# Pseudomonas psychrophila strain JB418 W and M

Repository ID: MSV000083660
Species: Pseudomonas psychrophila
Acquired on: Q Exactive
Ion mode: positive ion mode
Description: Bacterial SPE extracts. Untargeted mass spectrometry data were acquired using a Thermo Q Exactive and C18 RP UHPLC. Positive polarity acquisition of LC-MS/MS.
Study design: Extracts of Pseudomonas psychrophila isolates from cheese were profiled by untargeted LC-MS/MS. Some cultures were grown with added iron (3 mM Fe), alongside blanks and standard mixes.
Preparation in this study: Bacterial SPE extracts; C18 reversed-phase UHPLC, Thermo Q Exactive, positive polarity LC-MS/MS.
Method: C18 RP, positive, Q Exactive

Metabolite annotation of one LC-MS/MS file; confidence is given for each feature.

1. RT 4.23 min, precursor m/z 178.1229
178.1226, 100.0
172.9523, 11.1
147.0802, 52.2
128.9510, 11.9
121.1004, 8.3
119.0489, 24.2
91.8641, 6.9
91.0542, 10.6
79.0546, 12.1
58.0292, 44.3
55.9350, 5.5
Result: Ion C11H16NO+, likely [M+H]+ of C11H15NO; structure open. (p = 0.97).
Peak formulas, by exact mass: 58.0292 = C2H4NO+ | 79.0546 = C6H7+ (C5H9NO lost) | 91.0542 = C7H7+ (C4H9NO lost) | 119.0489 = C8H7O+ (C3H9N lost) | 121.1004 = C9H13+ (C2H3NO lost) | 147.0802 = C10H11O+ (CH5N lost) | 178.1226 = C11H16NO+ precursor
Candidates for C11H15NO [M+H]+, with the chance of each: N-methyl-4-propylbenzamide, CCCc1ccc(C(=O)NC)cc1 10% | N-methyl-4-propan-2-ylbenzamide, CNC(=O)c1ccc(C(C)C)cc1 4% | something else 86%

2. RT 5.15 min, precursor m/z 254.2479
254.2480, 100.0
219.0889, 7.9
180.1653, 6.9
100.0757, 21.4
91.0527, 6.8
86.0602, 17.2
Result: The ion is C16H32NO+. (p = 0.99).
Peak formulas, by exact mass: 86.0602 = C4H8NO+ | 100.0757 = C5H10NO+ | 254.2480 = C16H32NO+ precursor

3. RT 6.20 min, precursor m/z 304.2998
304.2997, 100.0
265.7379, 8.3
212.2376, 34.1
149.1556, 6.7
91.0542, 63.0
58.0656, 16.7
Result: Benzododecinium, CCCCCCCCCCCC[N+](C)(C)Cc1ccccc1 or a close isomer (C21H38N, [M]+). (p = 0.96).
Peak formulas, by exact mass: 58.0656 = C3H8N+ | 91.0542 = C7H7+ | 212.2376 = C14H30N+ (C7H8 lost) | 304.2997 = C21H38N+ precursor
Candidates for C21H38N [M]+, with the chance of each: Benzododecinium, CCCCCCCCCCCC[N+](C)(C)Cc1ccccc1 96% | something else 4%

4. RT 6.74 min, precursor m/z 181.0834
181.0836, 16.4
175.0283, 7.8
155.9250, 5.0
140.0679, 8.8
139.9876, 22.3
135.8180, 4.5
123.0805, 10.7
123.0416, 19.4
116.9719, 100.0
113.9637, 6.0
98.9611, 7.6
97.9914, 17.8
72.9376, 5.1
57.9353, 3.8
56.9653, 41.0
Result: Not annotated.

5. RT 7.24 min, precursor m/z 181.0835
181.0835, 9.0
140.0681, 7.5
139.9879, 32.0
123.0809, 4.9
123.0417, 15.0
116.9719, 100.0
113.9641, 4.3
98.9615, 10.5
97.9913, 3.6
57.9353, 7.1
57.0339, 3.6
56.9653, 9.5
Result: Unassigned.

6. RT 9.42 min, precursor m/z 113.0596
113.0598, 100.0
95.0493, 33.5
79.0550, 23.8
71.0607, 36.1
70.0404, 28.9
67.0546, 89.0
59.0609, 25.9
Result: Ion C6H9O2+, likely [M+H]+ of C6H8O2; structure open. (p = 0.98).
Peak formulas, by exact mass: 67.0546 = C5H7+ (CH2O2 lost) | 95.0493 = C6H7O+ (H2O lost) | 113.0598 = C6H9O2+ precursor
Candidates for C6H8O2 [M+H]+, with the chance of each: 1,2-Cyclohexanedione, O=C1CCCCC1=O 44% | something else 56%

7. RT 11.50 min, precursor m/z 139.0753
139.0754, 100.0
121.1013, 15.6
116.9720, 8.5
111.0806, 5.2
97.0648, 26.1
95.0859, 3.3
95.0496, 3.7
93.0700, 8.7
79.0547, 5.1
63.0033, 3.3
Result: The ion is C8H11O2+. (p = 1.00).
Peak formulas, by exact mass: 79.0547 = C6H7+ (C2H4O2 lost) | 93.0700 = C7H9+ (CH2O2 lost) | 95.0496 = C6H7O+ (C2H4O lost) | 95.0859 = C7H11+ (CO2 lost) | 97.0648 = C6H9O+ (C2H2O lost) | 111.0806 = C7H11O+ (CO lost) | 139.0754 = C8H11O2+ precursor
Candidates for C8H10O2 [M+H]+, with the chance of each: Anisyl alcohol, COc1ccc(CO)cc1 5% | [(E)-hex-2-en-4-ynyl] acetate, CC#CC=CCOC(C)=O 4% | 3-Acetyl-2,5-dimethylfuran, CC(=O)c1cc(C)oc1C 3% | something else 88%

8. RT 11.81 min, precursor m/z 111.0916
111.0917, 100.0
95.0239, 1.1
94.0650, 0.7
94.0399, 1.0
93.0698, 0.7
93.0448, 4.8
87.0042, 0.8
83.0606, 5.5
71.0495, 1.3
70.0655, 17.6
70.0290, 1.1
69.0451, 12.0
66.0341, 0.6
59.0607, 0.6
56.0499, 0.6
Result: The ion is C6H11N2+. (p = 1.00).
Peak formulas, by exact mass: 69.0451 = C3H5N2+ (C3H6 lost) | 70.0655 = C4H8N+ (C2H3N lost) | 83.0606 = C4H7N2+ (C2H4 lost) | 94.0650 = C6H8N+ (NH3 lost) | 111.0917 = C6H11N2+ precursor
